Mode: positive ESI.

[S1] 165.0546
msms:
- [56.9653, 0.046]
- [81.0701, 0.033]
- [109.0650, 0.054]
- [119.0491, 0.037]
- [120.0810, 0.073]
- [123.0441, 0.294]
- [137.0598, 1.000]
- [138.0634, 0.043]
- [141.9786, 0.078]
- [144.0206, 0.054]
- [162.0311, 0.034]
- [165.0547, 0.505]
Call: The ion is C9H9O3+. tR 1.0 min.
Annotated peaks: 165.0547: precursor; 137.0598: C8H9O2+ loss of CO; 123.0441: C7H7O2+ loss of C2H2O; 109.0650: C7H9O+ loss of C2O2

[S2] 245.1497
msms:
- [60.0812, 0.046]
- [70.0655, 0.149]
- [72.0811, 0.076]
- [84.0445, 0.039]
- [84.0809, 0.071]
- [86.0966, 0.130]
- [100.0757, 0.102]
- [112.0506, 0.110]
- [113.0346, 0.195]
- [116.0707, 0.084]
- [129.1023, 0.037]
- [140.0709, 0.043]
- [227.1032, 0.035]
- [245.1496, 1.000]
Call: The ion is C11H21N2O4+. Likely class: Carboxylic acids and derivatives. tR 0.3 min.
Annotated peaks: 245.1496: precursor; 140.0709: C7H10NO2+; 129.1023: C6H13N2O+; 116.0707: C5H10NO2+; 113.0346: C4H5N2O2+; 100.0757: C5H10NO+; 86.0966: C5H12N+; 84.0809: C5H10N+; 84.0445: C4H6NO+; 72.0811: C4H10N+; 70.0655: C4H8N+; 60.0812: C3H10N+

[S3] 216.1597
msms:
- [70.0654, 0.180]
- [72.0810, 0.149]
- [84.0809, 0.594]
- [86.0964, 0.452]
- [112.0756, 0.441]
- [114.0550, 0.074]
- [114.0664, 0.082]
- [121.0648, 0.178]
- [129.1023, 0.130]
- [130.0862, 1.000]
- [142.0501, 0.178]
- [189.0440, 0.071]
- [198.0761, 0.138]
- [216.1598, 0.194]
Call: The ion is C11H22NO3+. tR 0.8 min.
Annotated peaks: 216.1598: precursor; 130.0862: C6H12NO2+ loss of C5H10O; 121.0648: C8H9O+ loss of C3H13NO2; 114.0550: C5H8NO2+; 112.0756: C6H10NO+; 86.0964: C5H12N+; 84.0809: C5H10N+; 72.0810: C4H10N+; 70.0654: C4H8N+

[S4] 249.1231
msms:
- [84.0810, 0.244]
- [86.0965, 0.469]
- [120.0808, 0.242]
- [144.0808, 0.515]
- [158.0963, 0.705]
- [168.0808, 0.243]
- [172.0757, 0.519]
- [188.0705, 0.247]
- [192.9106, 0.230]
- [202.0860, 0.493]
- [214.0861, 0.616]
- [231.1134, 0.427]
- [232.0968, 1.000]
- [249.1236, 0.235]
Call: The ion is C13H17N2O3+. tR 1.0 min.
Possible structures for C13H16N2O3 [M+H]+ (probability): 2-amino-3-[2-(2-hydroxyethyl)-1H-indol-3-yl]propanoic acid, NC(Cc1c(CCO)[nH]c2ccccc12)C(=O)O 0.20; other 0.80
Annotated peaks: 249.1236: precursor; 232.0968: C13H14NO3+ loss of NH3; 231.1134: C13H15N2O2+ loss of H2O; 214.0861: C13H12NO2+ loss of H2O + NH3; 202.0860: C12H12NO2+ loss of CH5NO; 188.0705: C11H10NO2+ loss of C2H7NO; 172.0757: C11H10NO+ loss of C2H7NO2; 168.0808: C12H10N+ loss of CH7NO3; 158.0963: C11H12N+ loss of C2H5NO3; 144.0808: C10H10N+; 120.0808: C8H10N+; 86.0965: C5H12N+; 84.0810: C5H10N+

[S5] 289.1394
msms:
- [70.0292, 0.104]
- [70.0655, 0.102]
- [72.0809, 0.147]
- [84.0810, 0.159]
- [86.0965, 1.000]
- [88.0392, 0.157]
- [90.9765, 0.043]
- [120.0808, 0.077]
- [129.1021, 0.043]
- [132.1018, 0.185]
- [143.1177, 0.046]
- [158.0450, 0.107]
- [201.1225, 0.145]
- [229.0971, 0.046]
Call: Ion C12H21N2O6+, likely [M+H]+ of C12H20N2O6; structure open. Likely class: Carboxylic acids and derivatives. tR 2.0 min.
Annotated peaks: 201.1225: C9H17N2O3+ loss of C3H4O3; 158.0450: C6H8NO4+; 143.1177: C7H15N2O+; 132.1018: C6H14NO2+; 129.1021: C6H13N2O+; 120.0808: C8H10N+; 88.0392: C3H6NO2+; 86.0965: C5H12N+; 84.0810: C5H10N+; 72.0809: C4H10N+; 70.0655: C4H8N+; 70.0292: C3H4NO+

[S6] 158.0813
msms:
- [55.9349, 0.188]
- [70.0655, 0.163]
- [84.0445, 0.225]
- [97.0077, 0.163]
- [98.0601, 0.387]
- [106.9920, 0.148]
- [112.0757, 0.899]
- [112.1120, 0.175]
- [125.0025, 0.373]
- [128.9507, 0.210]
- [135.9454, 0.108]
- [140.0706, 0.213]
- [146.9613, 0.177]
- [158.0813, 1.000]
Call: The ion is C7H12NO3+. tR 0.5 min.
Annotated peaks: 158.0813: precursor; 140.0706: C7H10NO2+ loss of H2O; 112.0757: C6H10NO+ loss of CH2O2; 98.0601: C5H8NO+ loss of C2H4O2; 84.0445: C4H6NO+ loss of C3H6O2; 70.0655: C4H8N+ loss of C3H4O3

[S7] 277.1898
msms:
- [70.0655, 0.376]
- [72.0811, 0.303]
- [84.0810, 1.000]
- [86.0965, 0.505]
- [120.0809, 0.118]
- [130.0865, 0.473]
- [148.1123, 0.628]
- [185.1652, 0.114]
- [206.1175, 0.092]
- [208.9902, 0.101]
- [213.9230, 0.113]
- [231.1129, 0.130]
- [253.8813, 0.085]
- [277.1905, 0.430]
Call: The ion is C16H25N2O2+. tR 0.9 min.
Annotated peaks: 277.1905: precursor; 206.1175: C12H16NO2+ loss of C4H9N; 185.1652: C10H21N2O+ loss of C6H4O; 148.1123: C10H14N+; 130.0865: C6H12NO2+; 120.0809: C8H10N+; 86.0965: C5H12N+; 84.0810: C5H10N+; 72.0811: C4H10N+; 70.0655: C4H8N+

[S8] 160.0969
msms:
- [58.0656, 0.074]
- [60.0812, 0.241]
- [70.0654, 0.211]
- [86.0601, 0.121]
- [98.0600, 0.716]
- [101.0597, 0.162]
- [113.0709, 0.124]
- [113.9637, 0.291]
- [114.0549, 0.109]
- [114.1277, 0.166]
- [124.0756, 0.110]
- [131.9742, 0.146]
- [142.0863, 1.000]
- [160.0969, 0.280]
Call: Ion C7H14NO3+, likely [M+H]+ of C7H13NO3; structure open. tR 0.4 min.
Possible structures for C7H13NO3 [M+H]+ (probability): 1-(2,3-dihydroxypropyl)pyrrolidin-2-one, O=C1CCCN1CC(O)CO (in silico) 0.12; other 0.88
Annotated peaks: 160.0969: precursor; 142.0863: C7H12NO2+ loss of H2O; 124.0756: C7H10NO+ loss of 2 H2O; 114.0549: C5H8NO2+ loss of C2H6O; 101.0597: C5H9O2+ loss of C2H5NO; 98.0600: C5H8NO+ loss of C2H6O2; 86.0601: C4H8NO+ loss of C3H6O2; 70.0654: C4H8N+ loss of C3H6O3; 60.0812: C3H10N+; 58.0656: C3H8N+

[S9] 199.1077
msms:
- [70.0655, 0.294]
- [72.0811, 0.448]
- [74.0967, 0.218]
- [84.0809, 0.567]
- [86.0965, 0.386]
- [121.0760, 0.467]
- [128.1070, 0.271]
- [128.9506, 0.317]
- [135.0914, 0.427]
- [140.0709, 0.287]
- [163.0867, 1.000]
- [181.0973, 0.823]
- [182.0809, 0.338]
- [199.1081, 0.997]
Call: Ion C9H15N2O3+, likely [M+H]+ of C9H14N2O3; structure open. tR 0.5 min.
Annotated peaks: 199.1081: precursor; 182.0809: C9H12NO3+ loss of NH3; 181.0973: C9H13N2O2+ loss of H2O; 163.0867: C9H11N2O+ loss of 2 H2O; 140.0709: C7H10NO2+ loss of C2H5NO; 135.0914: C8H11N2+ loss of CH2O2 + H2O; 128.1070: C7H14NO+ loss of C2HNO2; 121.0760: C7H9N2+ loss of C2H6O3; 86.0965: C5H12N+; 84.0809: C5H10N+; 74.0967: C4H12N+; 72.0811: C4H10N+; 70.0655: C4H8N+

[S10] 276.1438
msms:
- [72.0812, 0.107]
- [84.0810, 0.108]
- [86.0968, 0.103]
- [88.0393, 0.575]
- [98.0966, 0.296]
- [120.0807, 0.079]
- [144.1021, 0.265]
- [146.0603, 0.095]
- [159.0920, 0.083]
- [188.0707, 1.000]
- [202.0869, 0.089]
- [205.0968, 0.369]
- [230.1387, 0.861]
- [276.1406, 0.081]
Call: Ion C12H22NO6+, likely [M+H]+ of C12H21NO6; structure open. Likely class: Carboxylic acids and derivatives. tR 1.5 min.
Annotated peaks: 230.1387: C11H20NO4+ loss of CH2O2; 188.0707: C11H10NO2+ loss of CH12O4; 146.0603: C9H8NO+; 144.1021: C7H14NO2+; 120.0807: C8H10N+; 98.0966: C6H12N+; 88.0393: C3H6NO2+; 86.0968: C5H12N+; 84.0810: C5H10N+; 72.0812: C4H10N+

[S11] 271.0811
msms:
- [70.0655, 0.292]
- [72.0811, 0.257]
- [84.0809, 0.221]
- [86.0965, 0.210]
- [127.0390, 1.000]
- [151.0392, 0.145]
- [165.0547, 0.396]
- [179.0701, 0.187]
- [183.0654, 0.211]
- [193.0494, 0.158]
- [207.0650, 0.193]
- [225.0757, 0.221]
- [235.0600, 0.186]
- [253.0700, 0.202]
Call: Best formula C12H14O7 as [M+H]+; not identified further. tR 0.5 min.
Annotated peaks: 253.0700: C12H13O6+ loss of H2O; 235.0600: C12H11O5+ loss of 2 H2O; 225.0757: C11H13O5+ loss of CH2O2; 207.0650: C11H11O4+ loss of CH2O2 + H2O; 193.0494: C10H9O4+ loss of C2H6O3; 183.0654: C9H11O4+ loss of C3H4O3; 179.0701: C10H11O3+ loss of C2H4O4; 165.0547: C9H9O3+; 151.0392: C8H7O3+; 127.0390: C6H7O3+

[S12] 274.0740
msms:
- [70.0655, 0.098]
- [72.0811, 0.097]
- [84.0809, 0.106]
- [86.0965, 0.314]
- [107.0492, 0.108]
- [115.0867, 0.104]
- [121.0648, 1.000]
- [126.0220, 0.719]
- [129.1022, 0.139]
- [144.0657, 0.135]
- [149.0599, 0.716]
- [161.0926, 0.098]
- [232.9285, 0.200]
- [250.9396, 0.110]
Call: Ion C11H16NO5S+, likely [M+H]+ of C11H15NO5S; structure open. Likely class: Fatty Acyls. tR 0.8 min.
Possible structures for C11H15NO5S [M+H]+ (probability): O=C(CCc1cccc(O)c1)NCCS(=O)(=O)O (in silico) 0.19; other 0.81
Annotated peaks: 149.0599: C9H9O2+; 144.0657: C6H10NO3+; 126.0220: C2H8NO3S+; 121.0648: C8H9O+; 107.0492: C7H7O+; 86.0965: C5H12N+; 84.0809: C5H10N+; 72.0811: C4H10N+; 70.0655: C4H8N+

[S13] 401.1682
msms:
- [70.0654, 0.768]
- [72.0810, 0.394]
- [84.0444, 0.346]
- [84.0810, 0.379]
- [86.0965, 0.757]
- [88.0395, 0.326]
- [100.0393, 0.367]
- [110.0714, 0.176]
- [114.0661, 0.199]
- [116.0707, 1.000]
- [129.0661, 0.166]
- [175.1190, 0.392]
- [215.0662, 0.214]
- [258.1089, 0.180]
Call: Ion C16H25N4O8+, likely [M+H]+ of C16H24N4O8; structure open. Likely class: Polypeptides. tR 0.6 min.
Possible structures for C16H24N4O8 [M+H]+ (probability): CC(=O)NCC(=O)NC(CC(=O)O)C(=O)NC(C)C(=O)N1CCCC1C(=O)O (in silico) 0.17; other 0.83
Annotated peaks: 258.1089: C10H16N3O5+; 215.0662: C8H11N2O5+; 175.1190: C6H15N4O2+; 129.0661: C5H9N2O2+; 116.0707: C5H10NO2+; 114.0661: C4H8N3O+; 110.0714: C5H8N3+; 100.0393: C4H6NO2+; 88.0395: C3H6NO2+; 86.0965: C5H12N+; 84.0810: C5H10N+; 84.0444: C4H6NO+; 72.0810: C4H10N+; 70.0654: C4H8N+

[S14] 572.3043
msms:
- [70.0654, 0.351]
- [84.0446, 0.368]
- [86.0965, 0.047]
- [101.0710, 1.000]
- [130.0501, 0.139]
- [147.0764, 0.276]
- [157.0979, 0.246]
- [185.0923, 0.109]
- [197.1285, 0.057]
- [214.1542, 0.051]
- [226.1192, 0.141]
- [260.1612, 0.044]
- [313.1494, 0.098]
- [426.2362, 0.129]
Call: Ion C24H42N7O9+, likely [M+H]+ of C24H41N7O9; structure open. Likely class: Polypeptides. tR 0.8 min.
Annotated peaks: 226.1192: C10H16N3O3+; 214.1542: C10H20N3O2+; 197.1285: C10H17N2O2+; 185.0923: C8H13N2O3+; 157.0979: C7H13N2O2+; 147.0764: C5H11N2O3+; 130.0501: C5H8NO3+; 101.0710: C4H9N2O+; 86.0965: C5H12N+; 84.0446: C4H6NO+; 70.0654: C4H8N+

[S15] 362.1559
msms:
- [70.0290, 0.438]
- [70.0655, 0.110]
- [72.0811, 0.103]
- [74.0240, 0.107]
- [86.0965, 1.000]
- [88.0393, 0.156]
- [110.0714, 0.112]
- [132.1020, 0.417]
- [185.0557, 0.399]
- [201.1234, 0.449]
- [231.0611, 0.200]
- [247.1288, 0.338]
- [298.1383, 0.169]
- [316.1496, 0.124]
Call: Ion C14H24N3O8+, likely [M+H]+ of C14H23N3O8; structure open. tR 0.9 min.
Possible structures for C14H23N3O8 [M+H]+ (probability): Asp-Asp-Ile, CCC(C)C(NC(=O)C(CC(=O)O)NC(=O)C(N)CC(=O)O)C(=O)O 0.12; Asp-Asp-Leu, CC(C)CC(NC(=O)C(CC(=O)O)NC(=O)C(N)CC(=O)O)C(=O)O 0.11; other 0.77
Annotated peaks: 316.1496: C13H22N3O6+ loss of CH2O2; 247.1288: C10H19N2O5+; 231.0611: C8H11N2O6+; 201.1234: C9H17N2O3+; 185.0557: C7H9N2O4+; 132.1020: C6H14NO2+; 110.0714: C5H8N3+; 88.0393: C3H6NO2+; 86.0965: C5H12N+; 74.0240: C2H4NO2+; 72.0811: C4H10N+; 70.0655: C4H8N+; 70.0290: C3H4NO+

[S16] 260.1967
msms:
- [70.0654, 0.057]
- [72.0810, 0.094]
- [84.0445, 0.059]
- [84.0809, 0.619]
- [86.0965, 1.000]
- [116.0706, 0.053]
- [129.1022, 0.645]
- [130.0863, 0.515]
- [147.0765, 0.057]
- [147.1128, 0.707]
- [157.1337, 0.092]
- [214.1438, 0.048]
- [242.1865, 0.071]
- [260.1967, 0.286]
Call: The ion is C12H26N3O3+. Likely class: Carboxylic acids and derivatives. tR 0.5 min.
Annotated peaks: 260.1967: precursor; 242.1865: C12H24N3O2+ loss of H2O; 214.1438: C11H20NO3+ loss of CH6N2; 157.1337: C8H17N2O+; 147.1128: C6H15N2O2+; 147.0765: C5H11N2O3+; 130.0863: C6H12NO2+; 129.1022: C6H13N2O+; 116.0706: C5H10NO2+; 86.0965: C5H12N+; 84.0809: C5H10N+; 84.0445: C4H6NO+; 72.0810: C4H10N+; 70.0654: C4H8N+

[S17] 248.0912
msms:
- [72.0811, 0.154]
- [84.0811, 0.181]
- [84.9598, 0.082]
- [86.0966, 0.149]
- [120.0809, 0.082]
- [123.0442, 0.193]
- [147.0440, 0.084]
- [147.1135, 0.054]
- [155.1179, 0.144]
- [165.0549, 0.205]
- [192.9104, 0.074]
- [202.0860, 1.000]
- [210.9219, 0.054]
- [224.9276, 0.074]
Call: Ion C13H14NO4+, likely [M+H]+ of C13H13NO4; structure open. tR 1.1 min.
Possible structures for C13H13NO4 [M+H]+ (probability): 2-(but-2-ynoylamino)-3-(4-hydroxyphenyl)propanoic acid, CC#CC(=O)NC(Cc1ccc(O)cc1)C(=O)O 0.40; other 0.60
Annotated peaks: 202.0860: C12H12NO2+ loss of CH2O2; 165.0549: C9H9O3+ loss of C4H5NO; 147.0440: C9H7O2+; 123.0442: C7H7O2+; 120.0809: C8H10N+; 84.0811: C5H10N+

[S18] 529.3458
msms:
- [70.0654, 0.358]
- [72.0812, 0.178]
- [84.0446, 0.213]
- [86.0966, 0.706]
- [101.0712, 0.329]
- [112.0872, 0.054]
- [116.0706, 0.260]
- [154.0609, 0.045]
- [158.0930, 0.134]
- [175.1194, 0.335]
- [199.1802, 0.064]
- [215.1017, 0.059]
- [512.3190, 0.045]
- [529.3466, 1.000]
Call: Ion C23H45N8O6+, likely [M+H]+ of C23H44N8O6; structure open. Likely class: Polypeptides. tR 0.6 min.
Annotated peaks: 529.3466: precursor; 512.3190: C23H42N7O6+ loss of NH3; 199.1802: C11H23N2O+; 175.1194: C6H15N4O2+; 158.0930: C6H12N3O2+; 154.0609: C6H8N3O2+; 116.0706: C5H10NO2+; 112.0872: C5H10N3+; 101.0712: C4H9N2O+; 86.0966: C5H12N+; 84.0446: C4H6NO+; 72.0812: C4H10N+; 70.0654: C4H8N+

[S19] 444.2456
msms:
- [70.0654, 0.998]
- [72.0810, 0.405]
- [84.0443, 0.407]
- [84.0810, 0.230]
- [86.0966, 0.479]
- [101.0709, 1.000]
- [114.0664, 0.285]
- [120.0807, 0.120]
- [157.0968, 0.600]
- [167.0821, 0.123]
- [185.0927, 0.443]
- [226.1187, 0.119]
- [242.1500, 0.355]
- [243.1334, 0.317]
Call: Ion C19H34N5O7+, likely [M+H]+ of C19H33N5O7; structure open. tR 2.0 min.
Annotated peaks: 243.1334: C11H19N2O4+; 242.1500: C11H20N3O3+; 226.1187: C10H16N3O3+; 185.0927: C8H13N2O3+; 167.0821: C8H11N2O2+; 157.0968: C7H13N2O2+; 120.0807: C8H10N+; 114.0664: C4H8N3O+; 101.0709: C4H9N2O+; 86.0966: C5H12N+; 84.0810: C5H10N+; 84.0443: C4H6NO+; 72.0810: C4H10N+; 70.0654: C4H8N+

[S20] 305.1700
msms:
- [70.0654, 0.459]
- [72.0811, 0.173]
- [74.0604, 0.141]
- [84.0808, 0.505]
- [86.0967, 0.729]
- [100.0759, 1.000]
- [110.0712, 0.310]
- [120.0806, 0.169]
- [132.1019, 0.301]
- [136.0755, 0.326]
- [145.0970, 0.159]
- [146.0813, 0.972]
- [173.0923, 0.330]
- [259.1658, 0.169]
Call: Ion C13H25N2O6+, likely [M+H]+ of C13H24N2O6; structure open. Likely class: Carboxylic acids and derivatives. tR 1.1 min.
Possible structures for C13H24N2O6 [M+H]+ (probability): CCC(C)C(NC(=O)C(NC(C)C(=O)O)C(C)O)C(=O)O (in silico) 0.05; CCC(C)C(NC(=O)C(C)NC(C(=O)O)C(C)O)C(=O)O (in silico) 0.05; other 0.90
Annotated peaks: 259.1658: C12H23N2O4+ loss of CH2O2; 173.0923: C7H13N2O3+; 146.0813: C6H12NO3+; 145.0970: C6H13N2O2+; 136.0755: C8H10NO+; 132.1019: C6H14NO2+; 120.0806: C8H10N+; 100.0759: C5H10NO+; 86.0967: C5H12N+; 84.0808: C5H10N+; 74.0604: C3H8NO+; 72.0811: C4H10N+; 70.0654: C4H8N+

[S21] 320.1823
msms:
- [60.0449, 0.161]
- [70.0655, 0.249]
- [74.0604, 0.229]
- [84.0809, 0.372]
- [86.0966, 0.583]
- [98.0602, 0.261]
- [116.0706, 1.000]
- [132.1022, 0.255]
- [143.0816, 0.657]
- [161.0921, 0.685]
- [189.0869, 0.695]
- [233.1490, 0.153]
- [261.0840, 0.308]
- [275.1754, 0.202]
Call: Ion C13H26N3O6+, likely [M+H]+ of C13H25N3O6; structure open. Likely class: Carboxylic acids and derivatives. tR 0.7 min.
Possible structures for C13H25N3O6 [M+H]+ (probability): Ser-Thr-Ile, CCC(C)C(NC(=O)C(NC(=O)C(N)CO)C(C)O)C(=O)O 0.11; Ser-Thr-Leu, CC(C)CC(NC(=O)C(NC(=O)C(N)CO)C(C)O)C(=O)O 0.09; other 0.80
Annotated peaks: 233.1490: C10H21N2O4+ loss of C3H5NO2; 189.0869: C7H13N2O4+; 161.0921: C6H13N2O3+; 143.0816: C6H11N2O2+; 132.1022: C6H14NO2+; 116.0706: C5H10NO2+; 98.0602: C5H8NO+; 86.0966: C5H12N+; 84.0809: C5H10N+; 74.0604: C3H8NO+; 70.0655: C4H8N+; 60.0449: C2H6NO+

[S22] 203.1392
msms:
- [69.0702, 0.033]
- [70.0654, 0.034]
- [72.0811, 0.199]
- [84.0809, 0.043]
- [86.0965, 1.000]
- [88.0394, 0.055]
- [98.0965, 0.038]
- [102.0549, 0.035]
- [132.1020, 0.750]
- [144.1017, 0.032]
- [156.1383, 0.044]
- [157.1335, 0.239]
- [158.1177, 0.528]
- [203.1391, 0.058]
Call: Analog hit: Gly-Ile | CCC(C)C(NC(=O)CN)C(=O)O | [M+H]+ | delta +14.0157 | +CH2. 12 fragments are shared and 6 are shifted. Ion C9H19N2O3+, neutral C9H18N2O3. The scaffold is a hypothesis. tR 0.5 min.
Annotated peaks: 203.1391: precursor; 158.1177: C8H16NO2+ loss of CH3NO; 157.1335: C8H17N2O+ loss of CH2O2; 144.1017: C7H14NO2+ loss of C2H5NO; 132.1020: C6H14NO2+ loss of C3H5NO; 102.0549: C4H8NO2+; 98.0965: C6H12N+; 88.0394: C3H6NO2+; 86.0965: C5H12N+; 84.0809: C5H10N+; 72.0811: C4H10N+; 70.0654: C4H8N+; 69.0702: C5H9+

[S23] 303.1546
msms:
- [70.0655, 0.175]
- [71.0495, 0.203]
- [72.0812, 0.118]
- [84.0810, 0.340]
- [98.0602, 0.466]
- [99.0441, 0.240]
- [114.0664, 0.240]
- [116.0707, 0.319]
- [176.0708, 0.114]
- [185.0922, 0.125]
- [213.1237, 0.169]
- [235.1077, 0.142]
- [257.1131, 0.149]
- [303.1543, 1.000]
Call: Formula only (level 4): C13H22N2O6, [M+H]+. tR 0.3 min.
Annotated peaks: 303.1543: precursor; 257.1131: C11H17N2O5+ loss of C2H6O; 235.1077: C12H15N2O3+ loss of CH8O3; 213.1237: C10H17N2O3+ loss of C3H6O3; 185.0922: C8H13N2O3+; 176.0708: C10H10NO2+; 116.0707: C5H10NO2+; 99.0441: C5H7O2+; 98.0602: C5H8NO+; 84.0810: C5H10N+; 72.0812: C4H10N+; 71.0495: C4H7O+; 70.0655: C4H8N+

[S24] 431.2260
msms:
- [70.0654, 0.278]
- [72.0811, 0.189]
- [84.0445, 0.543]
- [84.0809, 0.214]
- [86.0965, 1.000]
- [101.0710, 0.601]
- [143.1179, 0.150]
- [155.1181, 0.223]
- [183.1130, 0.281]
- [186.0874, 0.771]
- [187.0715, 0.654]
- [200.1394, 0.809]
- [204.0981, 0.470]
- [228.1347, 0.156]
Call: Ion C17H31N6O7+, likely [M+H]+ of C17H30N6O7; structure open. Likely class: Polypeptides. tR 0.4 min.
Possible structures for C17H30N6O7 [M+H]+ (probability): CC(C)CC(NC(=O)C(N)CC(N)=O)C(=O)NC(CCC(N)=O)C(=O)NCC(=O)O 0.09; CCC(C)C(NC(=O)C(N)CC(N)=O)C(=O)NC(CCC(N)=O)C(=O)NCC(=O)O (in silico) 0.05; other 0.86
Annotated peaks: 228.1347: C10H18N3O3+; 204.0981: C7H14N3O4+; 200.1394: C9H18N3O2+; 187.0715: C7H11N2O4+; 186.0874: C7H12N3O3+; 183.1130: C9H15N2O2+; 155.1181: C8H15N2O+; 143.1179: C7H15N2O+; 101.0710: C4H9N2O+; 86.0965: C5H12N+; 84.0809: C5H10N+; 84.0445: C4H6NO+; 72.0811: C4H10N+; 70.0654: C4H8N+

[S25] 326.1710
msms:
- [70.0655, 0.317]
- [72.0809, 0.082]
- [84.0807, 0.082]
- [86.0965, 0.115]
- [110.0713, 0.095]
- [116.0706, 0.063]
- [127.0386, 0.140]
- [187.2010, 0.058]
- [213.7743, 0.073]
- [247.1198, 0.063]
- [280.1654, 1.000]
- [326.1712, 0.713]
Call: Ion C15H24N3O5+, likely [M+H]+ of C15H23N3O5; structure open. tR 1.7 min.
Annotated peaks: 326.1712: precursor; 280.1654: C14H22N3O3+ loss of CH2O2; 127.0386: C6H7O3+; 116.0706: C5H10NO2+; 110.0713: C5H8N3+; 86.0965: C5H12N+; 84.0807: C5H10N+; 72.0809: C4H10N+; 70.0655: C4H8N+

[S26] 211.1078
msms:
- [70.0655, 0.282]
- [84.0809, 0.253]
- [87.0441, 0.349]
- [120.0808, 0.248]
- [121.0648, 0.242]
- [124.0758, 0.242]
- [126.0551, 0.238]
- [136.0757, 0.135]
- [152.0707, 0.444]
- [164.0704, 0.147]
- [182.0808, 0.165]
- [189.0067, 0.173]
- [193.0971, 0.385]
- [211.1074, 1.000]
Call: The ion is C10H15N2O3+. tR 0.4 min.
Annotated peaks: 211.1074: precursor; 193.0971: C10H13N2O2+ loss of H2O; 182.0808: C9H12NO3+ loss of CH3N; 164.0704: C9H10NO2+ loss of CH5NO; 152.0707: C8H10NO2+ loss of C2H5NO; 136.0757: C8H10NO+ loss of C2H5NO2; 126.0551: C6H8NO2+ loss of C4H7NO; 124.0758: C7H10NO+ loss of C3H5NO2; 121.0648: C8H9O+ loss of C2H6N2O2; 120.0808: C8H10N+ loss of C2H5NO3; 87.0441: C4H7O2+; 84.0809: C5H10N+; 70.0655: C4H8N+

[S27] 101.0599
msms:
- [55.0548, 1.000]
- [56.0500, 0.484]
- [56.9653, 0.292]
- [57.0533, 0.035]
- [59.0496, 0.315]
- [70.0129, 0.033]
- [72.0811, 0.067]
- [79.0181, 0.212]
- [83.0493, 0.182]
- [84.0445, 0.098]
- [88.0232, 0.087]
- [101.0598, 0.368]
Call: Ion C5H9O2+, likely [M+H]+ of C5H8O2; structure open. tR 0.3 min.
Possible structures for C5H8O2 [M+H]+ (probability): 5-valerolactone, O=C1CCCCO1 0.24; 4-pentenoic acid, C=CCCC(=O)O 0.05; Gamma-Valerolactone, CC1CCC(=O)O1 0.05; Glutaraldehyde, O=CCCCC=O 0.03; other 0.63
Annotated peaks: 101.0598: precursor; 83.0493: C5H7O+ loss of H2O; 59.0496: C3H7O+ loss of C2H2O; 55.0548: C4H7+ loss of CH2O2

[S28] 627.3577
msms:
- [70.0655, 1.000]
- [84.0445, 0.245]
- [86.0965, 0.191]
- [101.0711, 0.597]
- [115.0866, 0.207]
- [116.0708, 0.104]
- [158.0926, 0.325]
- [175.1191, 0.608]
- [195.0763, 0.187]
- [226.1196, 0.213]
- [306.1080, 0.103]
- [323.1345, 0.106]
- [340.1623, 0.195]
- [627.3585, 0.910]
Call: Ion C26H47N10O8+, likely [M+H]+ of C26H46N10O8; structure open. Likely class: Polypeptides. tR 0.5 min.
Annotated peaks: 627.3585: precursor; 323.1345: C14H19N4O5+; 306.1080: C14H16N3O5+; 226.1196: C10H16N3O3+; 195.0763: C9H11N2O3+; 175.1191: C6H15N4O2+; 158.0926: C6H12N3O2+; 116.0708: C5H10NO2+; 115.0866: C5H11N2O+; 101.0711: C4H9N2O+; 86.0965: C5H12N+; 84.0445: C4H6NO+; 70.0655: C4H8N+

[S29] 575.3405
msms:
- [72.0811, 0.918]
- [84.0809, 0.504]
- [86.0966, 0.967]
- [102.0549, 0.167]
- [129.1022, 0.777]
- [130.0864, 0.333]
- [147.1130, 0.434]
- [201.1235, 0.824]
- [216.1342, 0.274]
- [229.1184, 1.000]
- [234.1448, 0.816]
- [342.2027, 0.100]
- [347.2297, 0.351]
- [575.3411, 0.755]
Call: Ion C25H47N6O9+, likely [M+H]+ of C25H46N6O9; structure open. Likely class: Carboxylic acids and derivatives. tR 0.5 min.
Possible structures for C25H46N6O9 [M+H]+ (probability): CCC(C)C(NC(=O)C(CCC(=O)O)NC(=O)C(N)C(C)C)C(=O)NC(CO)C(=O)NC(CCCCN)C(=O)O (in silico) 0.13; other 0.87
Annotated peaks: 575.3411: precursor; 347.2297: C15H31N4O5+; 342.2027: C16H28N3O5+; 234.1448: C9H20N3O4+; 229.1184: C10H17N2O4+; 216.1342: C9H18N3O3+; 201.1235: C9H17N2O3+; 147.1130: C6H15N2O2+; 130.0864: C6H12NO2+; 129.1022: C6H13N2O+; 102.0549: C4H8NO2+; 86.0966: C5H12N+; 84.0809: C5H10N+; 72.0811: C4H10N+

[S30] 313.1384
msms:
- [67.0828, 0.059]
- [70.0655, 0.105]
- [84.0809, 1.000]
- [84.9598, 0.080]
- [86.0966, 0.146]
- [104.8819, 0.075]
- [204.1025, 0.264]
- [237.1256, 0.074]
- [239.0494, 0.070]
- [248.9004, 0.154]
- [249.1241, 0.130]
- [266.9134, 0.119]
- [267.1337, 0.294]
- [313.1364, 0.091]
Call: The ion is C14H21N2O6+. tR 1.7 min.
Annotated peaks: 313.1364: precursor; 267.1337: C13H19N2O4+ loss of CH2O2; 249.1241: C13H17N2O3+ loss of CH2O2 + H2O; 204.1025: C12H14NO2+; 86.0966: C5H12N+; 84.0809: C5H10N+; 70.0655: C4H8N+
